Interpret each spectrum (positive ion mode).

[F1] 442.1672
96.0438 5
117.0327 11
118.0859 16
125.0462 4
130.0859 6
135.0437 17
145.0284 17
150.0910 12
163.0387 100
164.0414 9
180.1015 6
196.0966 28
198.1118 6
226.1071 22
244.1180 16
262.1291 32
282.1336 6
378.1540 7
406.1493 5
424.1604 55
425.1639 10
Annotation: Ion C20H28NO10+, likely [M+H]+ of C20H27NO10; structure open. (p = 0.93). Eluted at 96 s.
Peak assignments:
96.0438 C5H6NO+
117.0327 C8H5O+
118.0859 C5H12NO2+
130.0859 C6H12NO2+
135.0437 C8H7O2+
145.0284 C9H5O2+
150.0910 C9H12NO+
180.1015 C10H14NO2+
196.0966 C10H14NO3+
198.1118 C10H16NO3+
226.1071 C11H16NO4+
244.1180 C11H18NO5+
282.1336 C14H20NO5+
378.1540 C19H24NO7+ (CH2O2 + H2O lost)
406.1493 C20H24NO8+ (2 H2O lost)
424.1604 C20H26NO9+ (H2O lost)

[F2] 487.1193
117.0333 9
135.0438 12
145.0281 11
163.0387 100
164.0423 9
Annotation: Ion formula C24H23O11+; adduct and structure open. (p = 0.97). Eluted at 169 s.
Peak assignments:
117.0333 C8H5O+
135.0438 C8H7O2+
145.0281 C9H5O2+
Structure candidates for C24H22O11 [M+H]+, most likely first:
O=C(C=Cc1ccc(O)c(O)c1)OC1C2COC(O2)C(OC(=O)C=Cc2ccc(O)c(O)c2)C1O, p=0.11
something else, p=0.89

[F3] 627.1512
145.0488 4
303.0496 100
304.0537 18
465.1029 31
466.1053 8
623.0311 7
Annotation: Ion formula C27H31O17+; adduct and structure open. Likely class: Flavonoids. (p = 0.99). Eluted at 108 s.
Peak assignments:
145.0488 C6H9O4+
303.0496 C15H11O7+
465.1029 C21H21O12+
Structure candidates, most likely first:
Delphinidin 3,5-diglucoside, OCC1OC(Oc2cc3c(OC4OC(CO)C(O)C(O)C4O)cc(O)cc3[o+]c2-c2cc(O)c(O)c(O)c2)C(O)C(O)C1O as [M]+, p=0.17
q-Gal-glu, O=c1c(OC2OC(CO)C(O)C(O)C2O)c(-c2ccc(O)c(O)c2)oc2cc(OC3OC(CO)C(O)C(O)C3O)cc(O)c12 as [M+H]+, p=0.08
something else, p=0.75

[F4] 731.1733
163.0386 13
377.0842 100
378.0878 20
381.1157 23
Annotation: Ion formula C32H36NaO18+; adduct and structure open. Likely class: Organooxygen compounds. (p = 1.00). Eluted at 97 s.
Peak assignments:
377.0842 C16H18NaO9+
381.1157 C16H22NaO9+

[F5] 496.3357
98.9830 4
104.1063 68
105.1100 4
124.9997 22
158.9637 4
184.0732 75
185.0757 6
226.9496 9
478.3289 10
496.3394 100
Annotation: Ion formula C24H51NO7P+; adduct and structure open. (p = 0.99). Eluted at 405 s.
Peak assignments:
104.1063 C5H14NO+
124.9997 C2H6O4P+
184.0732 C5H15NO4P+
478.3289 C24H49NO6P+ (H2O lost)
496.3394 C24H51NO7P+ (precursor)

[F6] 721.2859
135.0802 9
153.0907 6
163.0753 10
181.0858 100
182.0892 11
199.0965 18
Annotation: Ion formula C32H49O18+; adduct and structure open. (p = 0.97). Eluted at 116 s.
Peak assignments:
135.0802 C9H11O+
153.0907 C9H13O2+
163.0753 C10H11O2+
181.0858 C10H13O3+
199.0965 C10H15O4+
Structure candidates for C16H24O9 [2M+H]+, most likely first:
Deoxyloganic acid (Not validated), CC1CCC2C(C(=O)O)=COC(OC3OC(CO)C(O)C(O)C3O)C12, p=0.30
something else, p=0.70

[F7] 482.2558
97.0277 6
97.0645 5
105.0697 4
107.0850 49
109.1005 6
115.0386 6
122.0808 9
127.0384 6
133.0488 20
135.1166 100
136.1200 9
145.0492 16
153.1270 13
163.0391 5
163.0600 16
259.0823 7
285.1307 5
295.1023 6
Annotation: Ion C21H40NO11+, likely [M+NH4]+ of C21H36O11; structure open. (p = 0.92). Eluted at 135 s.
Peak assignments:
97.0277 C5H5O2+
97.0645 C6H9O+
105.0697 C8H9+
107.0850 C8H11+
109.1005 C8H13+
115.0386 C5H7O3+
127.0384 C6H7O3+
133.0488 C5H9O4+
135.1166 C10H15+
145.0492 C6H9O4+
153.1270 C10H17O+
163.0600 C6H11O5+
295.1023 C11H19O9+

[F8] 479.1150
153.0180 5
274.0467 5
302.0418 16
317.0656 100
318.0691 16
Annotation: Ion formula C22H23O12+; adduct and structure open. Likely class: Flavonoids. (p = 1.00). Eluted at 171 s.
Peak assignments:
153.0180 C7H5O4+
302.0418 C15H10O7+•
317.0656 C16H13O7+

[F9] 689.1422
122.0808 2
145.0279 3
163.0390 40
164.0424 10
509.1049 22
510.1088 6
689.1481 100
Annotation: Ion C33H30NaO15+, likely [M+Na]+ of C33H30O15; structure open. (p = 0.92). Eluted at 227 s.
Peak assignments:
145.0279 C9H5O2+
509.1049 C24H22NaO11+
689.1481 C33H30NaO15+ (precursor)
Structure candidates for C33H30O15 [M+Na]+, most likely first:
O=C(C=Cc1ccc(O)c(O)c1)OC1OC(CO)C(OC(=O)C=Cc2ccc(O)c(O)c2)C(OC(=O)C=Cc2ccc(O)c(O)c2)C1O, p=0.13
O=C1C=CC(O)(CC(=O)OC2C(OC(=O)C=Cc3ccc(O)c(O)c3)CC(O)(C(=O)O)CC2OC(=O)C=Cc2ccc(O)c(O)c2)C=C1, p=0.11
O=C(C=Cc1ccc(O)c(O)c1)OCC1OC(OC(=O)C=Cc2ccc(O)c(O)c2)C(OC(=O)C=Cc2ccc(O)c(O)c2)C(O)C1O, p=0.04
O=C(C=Cc1ccc(O)c(O)c1)OCC1OC(OC(=O)C=Cc2ccc(O)c(O)c2)C(O)C(OC(=O)C=Cc2ccc(O)c(O)c2)C1O (in silico), p=0.03
O=C(C=Cc1ccc(O)c(O)c1)OCC(OC(=O)C=Cc1ccc(O)c(O)c1)C(CC(O)C(=O)O)OC(=O)C=Cc1ccc(O)c(O)c1, p=0.03
something else, p=0.66

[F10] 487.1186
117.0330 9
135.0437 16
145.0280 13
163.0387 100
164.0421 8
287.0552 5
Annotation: Ion formula C24H23O11+; adduct and structure open. (p = 0.97). Eluted at 226 s.
Peak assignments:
117.0330 C8H5O+
135.0437 C8H7O2+
145.0280 C9H5O2+
287.0552 C15H11O6+
Structure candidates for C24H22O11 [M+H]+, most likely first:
O=C(C=Cc1ccc(O)c(O)c1)OC1C2COC(O2)C(OC(=O)C=Cc2ccc(O)c(O)c2)C1O, p=0.11
something else, p=0.89

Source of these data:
Organism or sample type: Aruncus dioicus
Mass spectrometer: maXis
Preparation in this study: Aerial material freeze-dried and extracted three times with methanol; analysed by LC-MS/MS on a Bruker maXis instrument.
Run details: method: Bruker maXis; extract: methanol; material: aerial parts (freeze-dried)
Dataset: Aruncus dioicus aerial extract
